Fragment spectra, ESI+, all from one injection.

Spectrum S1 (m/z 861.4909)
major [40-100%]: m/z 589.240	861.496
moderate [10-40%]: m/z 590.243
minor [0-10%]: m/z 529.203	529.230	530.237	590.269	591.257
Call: Unknown. Elutes at 5.4 min. CE 20.

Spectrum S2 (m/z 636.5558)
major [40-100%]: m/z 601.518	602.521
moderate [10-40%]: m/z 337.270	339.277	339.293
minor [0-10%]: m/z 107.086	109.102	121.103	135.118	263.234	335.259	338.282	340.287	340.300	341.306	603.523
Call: Ion formula C39H74NO5+; adduct and structure open. Confidence 1.00. Elutes at 5.4 min. CE 20.
Fragment ions: 109.102 = C8H13+; 335.259 = C21H35O3+; 339.293 = C24H37N+•; 340.287 = C20H38NO3+; 341.306 = C21H41O3+; 601.518 = C39H69O4+ (loss of H2O + NH3)

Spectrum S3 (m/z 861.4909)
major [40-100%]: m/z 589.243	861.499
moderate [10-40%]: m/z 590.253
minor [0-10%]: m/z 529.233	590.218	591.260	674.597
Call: No annotation. Elutes at 5.4 min. CE 20.

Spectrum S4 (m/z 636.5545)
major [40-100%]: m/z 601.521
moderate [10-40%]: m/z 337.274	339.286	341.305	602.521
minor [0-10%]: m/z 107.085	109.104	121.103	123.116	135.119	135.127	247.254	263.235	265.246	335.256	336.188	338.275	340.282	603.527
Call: [M+NH4]+ of DG 18:1_18:2, C39H70O5 (rule-based lipid annotation). Elutes at 5.4 min. CE 20.
Fragment ions: 123.116 = C9H15+; 263.235 = C18H31O+; 335.256 = C21H35O3+; 337.274 = C21H37O3+; 341.305 = C21H41O3+; 601.521 = C39H69O4+ (loss of H2O + NH3)

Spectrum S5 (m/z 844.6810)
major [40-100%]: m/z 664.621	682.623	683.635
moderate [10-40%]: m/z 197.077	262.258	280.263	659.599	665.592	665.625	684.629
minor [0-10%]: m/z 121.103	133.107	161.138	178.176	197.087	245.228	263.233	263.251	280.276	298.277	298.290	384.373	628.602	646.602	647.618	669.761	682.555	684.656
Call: C48H94NO10+; most likely C48H93NO10 as [M+H]+. No structure assigned. Likely class: Sphingolipids. Confidence 0.93. Elutes at 5.5 min. CE 20.
Fragment ions: 245.228 = C18H29+; 280.263 = C18H34NO+; 646.602 = C38H80NO6+; 664.621 = C42H82NO4+; 682.623 = C46H82O3+•; 683.635 = C46H83O3+

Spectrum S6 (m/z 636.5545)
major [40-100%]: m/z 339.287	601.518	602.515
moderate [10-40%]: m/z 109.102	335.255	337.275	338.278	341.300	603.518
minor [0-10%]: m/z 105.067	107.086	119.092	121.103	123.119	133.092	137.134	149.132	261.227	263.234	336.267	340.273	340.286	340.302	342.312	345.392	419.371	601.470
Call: Ion formula C39H74NO5+; adduct and structure open. Confidence 1.00. Elutes at 5.5 min. CE 20.
Fragment ions: 107.086 = C8H11+; 109.102 = C8H13+; 149.132 = C11H17+; 337.275 = C21H37O3+; 339.287 = C21H39O3+; 340.286 = C20H38NO3+; 340.302 = C24H38N+; 419.371 = C24H51O5+; 601.518 = C39H69O4+ (loss of H2O + NH3); 602.515 = C38H68NO4+ (loss of CH6O)

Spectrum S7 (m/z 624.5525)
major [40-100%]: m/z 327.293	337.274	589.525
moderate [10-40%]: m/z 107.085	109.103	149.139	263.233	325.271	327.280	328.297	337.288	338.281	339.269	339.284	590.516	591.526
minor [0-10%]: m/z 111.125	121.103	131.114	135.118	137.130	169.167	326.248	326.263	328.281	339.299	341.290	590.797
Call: Ion formula C38H74NO5+; adduct and structure open. Confidence 0.98. Elutes at 5.5 min. CE 20.
Fragment ions: 107.085 = C8H11+; 135.118 = C10H15+; 325.271 = C20H37O3+; 326.248 = C22H32NO+; 327.293 = C23H37N+•; 337.274 = C21H37O3+; 337.288 = C25H37+; 339.269 = C24H35O+; 590.516 = C37H68NO4+ (loss of CH6O); 591.526 = C37H69NO4+•

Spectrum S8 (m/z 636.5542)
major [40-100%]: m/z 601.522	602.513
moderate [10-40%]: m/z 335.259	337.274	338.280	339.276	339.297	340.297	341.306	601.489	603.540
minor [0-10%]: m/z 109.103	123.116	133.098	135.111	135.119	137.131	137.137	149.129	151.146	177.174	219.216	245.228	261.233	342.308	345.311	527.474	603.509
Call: Ion formula C39H74NO5+; adduct and structure open. Confidence 0.97. Elutes at 5.5 min. CE 20.
Fragment ions: 245.228 = C18H29+; 335.259 = C21H35O3+; 337.274 = C21H37O3+; 341.306 = C21H41O3+; 601.522 = C39H69O4+ (loss of H2O + NH3); 602.513 = C38H68NO4+ (loss of CH6O)

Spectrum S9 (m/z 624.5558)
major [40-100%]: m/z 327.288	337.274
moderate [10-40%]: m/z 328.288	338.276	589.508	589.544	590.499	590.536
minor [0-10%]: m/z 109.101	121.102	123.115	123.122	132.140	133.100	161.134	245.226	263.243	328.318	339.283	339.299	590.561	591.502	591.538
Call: C38H74NO5+; most likely C38H70O5 as [M+NH4]+. No structure assigned. Confidence 1.00. Elutes at 5.5 min. CE 20.
Fragment ions: 109.101 = C8H13+; 121.102 = C9H13+; 327.288 = C20H39O3+; 337.274 = C21H37O3+; 589.544 = C38H71NO3+•

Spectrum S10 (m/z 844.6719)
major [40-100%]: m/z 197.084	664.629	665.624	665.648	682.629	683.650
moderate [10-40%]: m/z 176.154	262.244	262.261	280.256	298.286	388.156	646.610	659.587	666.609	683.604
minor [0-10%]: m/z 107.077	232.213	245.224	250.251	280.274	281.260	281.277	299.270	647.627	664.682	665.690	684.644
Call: Not annotated. Elutes at 5.5 min. CE 20.

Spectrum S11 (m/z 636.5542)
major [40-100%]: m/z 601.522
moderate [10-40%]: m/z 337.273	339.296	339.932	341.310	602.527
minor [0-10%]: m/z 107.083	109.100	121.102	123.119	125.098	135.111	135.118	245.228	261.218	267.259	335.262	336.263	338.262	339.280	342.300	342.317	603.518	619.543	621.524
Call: C39H74NO5+; most likely C39H70O5 as [M+NH4]+. No structure assigned. Confidence 0.94. Elutes at 5.5 min. CE 20.
Fragment ions: 121.102 = C9H13+; 135.118 = C10H15+; 337.273 = C21H37O3+; 342.300 = C20H40NO3+; 342.317 = C24H40N+; 601.522 = C39H69O4+ (loss of H2O + NH3)

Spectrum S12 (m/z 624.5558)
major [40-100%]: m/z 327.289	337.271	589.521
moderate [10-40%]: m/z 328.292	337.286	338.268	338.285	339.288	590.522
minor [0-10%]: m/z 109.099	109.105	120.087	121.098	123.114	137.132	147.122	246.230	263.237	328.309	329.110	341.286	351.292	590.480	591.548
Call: Lipid: DG 17:0_18:2 (C38H70O5, [M+NH4]+). Elutes at 5.5 min. CE 20.
Fragment ions: 137.132 = C10H17+; 263.237 = C18H31O+; 327.289 = C20H39O3+; 338.268 = C20H36NO3+; 338.285 = C24H36N+; 339.288 = C21H39O3+; 589.521 = C38H69O4+ (loss of H2O + NH3)

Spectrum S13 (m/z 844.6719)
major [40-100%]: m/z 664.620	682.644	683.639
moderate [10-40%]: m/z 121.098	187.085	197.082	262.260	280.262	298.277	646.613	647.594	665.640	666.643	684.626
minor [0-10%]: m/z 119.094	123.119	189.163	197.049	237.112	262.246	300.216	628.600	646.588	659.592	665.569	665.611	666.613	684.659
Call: Unassigned. Elutes at 5.5 min. CE 20.

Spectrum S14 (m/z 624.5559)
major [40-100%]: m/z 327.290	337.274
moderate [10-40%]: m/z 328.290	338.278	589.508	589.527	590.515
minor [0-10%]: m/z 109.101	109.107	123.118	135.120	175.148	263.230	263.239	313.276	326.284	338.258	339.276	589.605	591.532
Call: Ion formula C38H74NO5+; adduct and structure open. Confidence 1.00. Elutes at 5.5 min. CE 20.
Fragment ions: 109.101 = C8H13+; 327.290 = C20H39O3+; 337.274 = C21H37O3+; 590.515 = C37H68NO4+ (loss of CH6O)

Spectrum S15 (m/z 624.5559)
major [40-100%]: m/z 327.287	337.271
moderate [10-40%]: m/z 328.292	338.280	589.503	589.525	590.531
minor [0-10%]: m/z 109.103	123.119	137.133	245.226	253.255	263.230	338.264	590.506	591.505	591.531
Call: Ion formula C38H74NO5+; adduct and structure open. Confidence 1.00. Elutes at 5.5 min. CE 20.
Fragment ions: 137.133 = C10H17+; 245.226 = C18H29+; 327.287 = C20H39O3+; 337.271 = C21H37O3+; 590.531 = C38H70O4+•

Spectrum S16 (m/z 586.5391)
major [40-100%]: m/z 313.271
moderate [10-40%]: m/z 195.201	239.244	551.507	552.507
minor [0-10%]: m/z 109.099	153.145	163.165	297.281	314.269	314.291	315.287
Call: DG 16:0_16:0, C35H68O5, [M+NH4]+; diacylglycerol by its class-specific fragments. Elutes at 5.5 min. CE 20.
Fragment ions: 297.281 = C19H37O2+; 314.269 = C18H36NO3+; 315.287 = C19H39O3+; 551.507 = C35H67O4+ (loss of H2O + NH3)

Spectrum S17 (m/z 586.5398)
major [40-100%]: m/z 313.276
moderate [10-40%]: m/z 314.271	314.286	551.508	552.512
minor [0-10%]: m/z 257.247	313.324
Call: Level 3: DG 16:0_16:0 | C35H68O5 | [M+NH4]+. Elutes at 5.5 min. CE 20.
Fragment ions: 313.276 = C19H37O3+; 314.271 = C18H36NO3+; 314.286 = C22H36N+; 551.508 = C35H67O4+ (loss of H2O + NH3)

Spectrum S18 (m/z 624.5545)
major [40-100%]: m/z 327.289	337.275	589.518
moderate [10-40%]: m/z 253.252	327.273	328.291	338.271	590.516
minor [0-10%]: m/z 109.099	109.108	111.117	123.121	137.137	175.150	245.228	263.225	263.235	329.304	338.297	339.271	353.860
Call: Ion formula C38H74NO5+; adduct and structure open. Confidence 1.00. Elutes at 5.5 min. CE 20.
Fragment ions: 111.117 = C8H15+; 245.228 = C18H29+; 253.252 = C17H33O+; 263.235 = C18H31O+; 327.289 = C20H39O3+; 329.304 = C20H41O3+; 337.275 = C21H37O3+; 338.271 = C20H36NO3+; 589.518 = C38H69O4+ (loss of H2O + NH3); 590.516 = C37H68NO4+ (loss of CH6O)

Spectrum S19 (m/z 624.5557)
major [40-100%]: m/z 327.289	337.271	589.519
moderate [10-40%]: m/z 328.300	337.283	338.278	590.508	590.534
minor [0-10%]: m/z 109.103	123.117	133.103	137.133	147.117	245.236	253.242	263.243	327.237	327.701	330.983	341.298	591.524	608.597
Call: Level 3: DG 17:0_18:2 | C38H70O5 | [M+NH4]+. Elutes at 5.5 min. CE 20.
Fragment ions: 123.117 = C9H15+; 137.133 = C10H17+; 147.117 = C11H15+; 327.289 = C20H39O3+; 328.300 = C23H38N+; 589.519 = C38H69O4+ (loss of H2O + NH3)

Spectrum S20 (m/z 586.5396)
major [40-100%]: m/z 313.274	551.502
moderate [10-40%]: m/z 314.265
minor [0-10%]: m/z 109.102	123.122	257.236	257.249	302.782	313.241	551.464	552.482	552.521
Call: Fragments are those of a diacylglycerol. Mass fits DG 16:0_16:0, C35H68O5, as [M+NH4]+. Elutes at 5.5 min. CE 20.
Fragment ions: 109.102 = C8H13+; 257.249 = C16H33O2+; 313.274 = C19H37O3+; 551.502 = C35H67O4+ (loss of H2O + NH3)

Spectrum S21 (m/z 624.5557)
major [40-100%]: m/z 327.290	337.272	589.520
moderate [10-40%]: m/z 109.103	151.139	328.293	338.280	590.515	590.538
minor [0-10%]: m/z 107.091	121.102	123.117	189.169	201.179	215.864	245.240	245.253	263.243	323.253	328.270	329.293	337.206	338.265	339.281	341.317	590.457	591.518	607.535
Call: Lipid: DG 17:0_18:2 (C38H70O5, [M+NH4]+). Double-bond positions are not determined. Elutes at 5.5 min. CE 20.
Fragment ions: 121.102 = C9H13+; 123.117 = C9H15+; 327.290 = C20H39O3+; 337.272 = C21H37O3+; 589.520 = C38H69O4+ (loss of H2O + NH3); 590.515 = C37H68NO4+ (loss of CH6O)

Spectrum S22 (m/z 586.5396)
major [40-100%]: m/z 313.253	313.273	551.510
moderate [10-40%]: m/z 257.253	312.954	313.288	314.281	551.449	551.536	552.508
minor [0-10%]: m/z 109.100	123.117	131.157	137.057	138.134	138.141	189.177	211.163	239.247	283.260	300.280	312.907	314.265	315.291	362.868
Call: Tentative composition C35H72NO5+. Elutes at 5.5 min. CE 20.
Fragment ions: 123.117 = C9H15+; 313.253 = C22H33O+; 313.273 = C19H37O3+; 313.288 = C23H37+

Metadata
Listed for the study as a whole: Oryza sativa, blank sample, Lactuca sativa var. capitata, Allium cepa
Instrument: Waters Xevo G2 Q-Tof
Sample metadata: tissue: seed; organism: Cucurbita maxima
Study: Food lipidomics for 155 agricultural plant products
